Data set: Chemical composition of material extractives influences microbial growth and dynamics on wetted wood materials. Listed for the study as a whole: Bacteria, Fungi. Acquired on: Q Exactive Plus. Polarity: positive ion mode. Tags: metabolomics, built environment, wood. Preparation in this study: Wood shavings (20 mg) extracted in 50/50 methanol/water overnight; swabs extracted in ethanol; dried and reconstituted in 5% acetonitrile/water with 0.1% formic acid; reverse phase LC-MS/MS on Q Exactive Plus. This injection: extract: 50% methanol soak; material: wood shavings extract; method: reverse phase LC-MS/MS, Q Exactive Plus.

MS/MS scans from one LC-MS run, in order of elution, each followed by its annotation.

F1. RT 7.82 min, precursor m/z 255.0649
strong (>30%): 237.0548 [C15H9O3+ (H2O lost)] 255.0648 [C15H11O4+ precursor]
medium (5-30%): 153.0182 [C7H5O4+] 163.0754 172.0095 181.0149 181.0645 [C13H9O+ (C2H2O3 lost)] 190.0201 199.0758 [C13H11O2+ (C2O2 lost)] 209.0600 [C14H9O2+ (CH2O2 lost)] 214.2166 227.0703 [C14H11O3+ (CO lost)]
weak (<5%): 105.0332 [C7H5O+] 109.1004 123.0432 [C7H7O2+] 151.0387 [C8H7O3+] 158.0306 163.0038 176.0791 188.0778
Annotation?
The ion is C15H11O4+. Estimated probability 0.99.

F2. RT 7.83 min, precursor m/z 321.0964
strong (>30%): 257.0804 [C15H13O4+ (CH2O2 + H2O lost)]
medium (5-30%): 211.0759 [C14H11O2+] 225.0547 [C14H9O3+ (C2H8O4 lost)] 231.0665 239.0697 [C15H11O3+ (CH6O4 lost)] 242.0571 259.0599 [C14H11O5+ (C2H6O2 lost)] 269.0808
Which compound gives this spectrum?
C16H17O7+; most likely C16H16O7 as [M+H]+. No structure assigned. Class: Anthracenes. Estimated probability 0.98.

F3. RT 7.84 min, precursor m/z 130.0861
strong (>30%): 84.0807 [C5H10N+ (CH2O2 lost)] 113.9636 130.0862 [C6H12NO2+ precursor]
medium (5-30%): 73.0647 [C4H9O+ (C2H3NO lost)] 75.0260 77.9988 85.0838 89.0597 [C4H9O2+ (C2H3N lost)] 127.9792
weak (<5%): 87.0039 88.0756 [C4H10NO+ (C2H2O lost)]
What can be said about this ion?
C6H12NO2+; most likely C6H11NO2 as [M+H]+. No structure assigned. Estimated probability 0.97.
Ranked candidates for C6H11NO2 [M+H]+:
Pipecolic acid, O=C(O)C1CCCCN1 0.11
cycloleucine, NC1(C(=O)O)CCCC1 0.04
none of these 0.85

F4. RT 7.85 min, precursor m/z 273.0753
strong (>30%): 123.0440 [C7H7O2+] 135.0439 [C8H7O2+] 139.0388 [C7H7O3+]
medium (5-30%): 93.0334 [C6H5O+] 107.0490 [C7H7O+] 111.0439 [C6H7O2+] 163.0387 [C9H7O3+] 199.0749 [C13H11O2+ (C2H2O3 lost)] 227.0702 [C14H11O3+ (CH2O2 lost)] 245.0812 [C14H13O4+ (CO lost)] 255.0652 [C15H11O4+ (H2O lost)]
weak (<5%): 136.0483 137.0233 [C7H5O3+]
What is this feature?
Level 3: related to the [M+H]+ ion of Dihydrodaidzein, O=C1c2ccc(O)cc2OCC1c1ccc(O)cc1, with +O (+15.9949 Da). So [M+H]+ of C15H12O5. Probably an extra oxygen (hydroxylated or oxidized form); the site is not known. Treat the relationship as a lead only.

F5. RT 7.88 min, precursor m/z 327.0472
strong (>30%): 75.0261 98.9841
medium (5-30%): 92.9266 137.0597 [C8H9O2+] 147.0438 [C9H7O2+] 149.0600 [C9H9O2+] 233.0371
weak (<5%): 74.0235
Which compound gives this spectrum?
The ion is C15H12NaO7+. Another ion of the same compound would help confirm this. Estimated probability 0.95.

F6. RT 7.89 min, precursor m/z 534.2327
strong (>30%): 137.0596 [C8H9O2+] 271.0959 [C16H15O4+]
medium (5-30%): 147.0439 [C9H7O2+] 149.0596 [C9H9O2+] 161.0597 [C10H9O2+] 167.0702 [C9H11O3+] 265.0854 [C17H13O3+] 285.1120 [C17H17O4+] 297.1114 [C18H17O4+] 315.1219 [C18H19O5+]
weak (<5%): 273.1119 [C16H17O4+]
Identity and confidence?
C27H36NO10+; most likely C27H32O10 as [M+NH4]+. No structure assigned. Class: Dibenzylbutane lignans. Estimated probability 0.98.
Ranked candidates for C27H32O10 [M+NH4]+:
COc1cc(C(O)C(CO)Oc2ccc(C(O)C(CO)c3ccc(O)c(OC)c3)cc2OC)ccc1O 0.44
COc1cc(C(O)C(CO)Oc2ccc(C(O)C(CO)Oc3ccccc3OC)cc2OC)ccc1O 0.06
none of these 0.50

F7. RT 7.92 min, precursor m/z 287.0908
strong (>30%): 125.0596 [C7H9O2+] 135.0439 [C8H7O2+] 137.0596 [C8H9O2+] 149.0596 [C9H9O2+] 153.0544 [C8H9O3+] 177.0544 [C10H9O3+] 231.0650 [C13H11O4+ (C3H4O lost)]
medium (5-30%): 65.0387 [C5H5+] 69.0699 [C5H9+] 93.0334 [C6H5O+] 107.0491 [C7H7O+] 111.0440 [C6H7O2+] 111.1167 123.0440 [C7H7O2+] 150.0631 151.0387 [C8H7O3+] 153.0181 [C7H5O4+] 163.0388 [C9H7O3+] 199.0751 [C13H11O2+ (C3H4O3 lost)] 209.0591 [C14H9O2+ (C2H6O3 lost)] 213.0546 [C13H9O3+ (C3H6O2 lost)] 227.0699 [C14H11O3+ (C2H4O2 lost)] 232.0685 237.0542 [C15H9O3+ (CH6O2 lost)] 241.0494 [C14H9O4+ (C2H6O lost)] 241.0856 [C15H13O3+ (CH2O2 lost)] 259.0604 [C14H11O5+ (C2H4 lost)] 259.0965 [C15H15O4+ (CO lost)] 269.0801 [C16H13O4+ (H2O lost)]
weak (<5%): 178.0579 181.0650 [C13H9O+]
What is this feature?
C16H15O5+; most likely C16H14O5 as [M+H]+. No structure assigned. Estimated probability 0.95.

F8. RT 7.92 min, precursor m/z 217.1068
strong (>30%): 111.0439 [C6H7O2+] 155.0701 [C8H11O3+ (C2H6O2 lost)] 173.0807 [C8H13O4+ (C2H4O lost)] 217.1063 [C10H17O5+ precursor]
medium (5-30%): 69.0699 [C5H9+] 83.0490 [C5H7O+] 83.0852 [C6H11+] 89.0594 [C4H9O2+] 101.0598 [C5H9O2+] 111.1166 [C8H15+] 129.0697 174.0843 187.0754 189.0909 199.0966 [C10H15O4+ (H2O lost)]
weak (<5%): 55.0544 [C4H7+]
What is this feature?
The ion is C10H17O5+. Estimated probability 0.99.
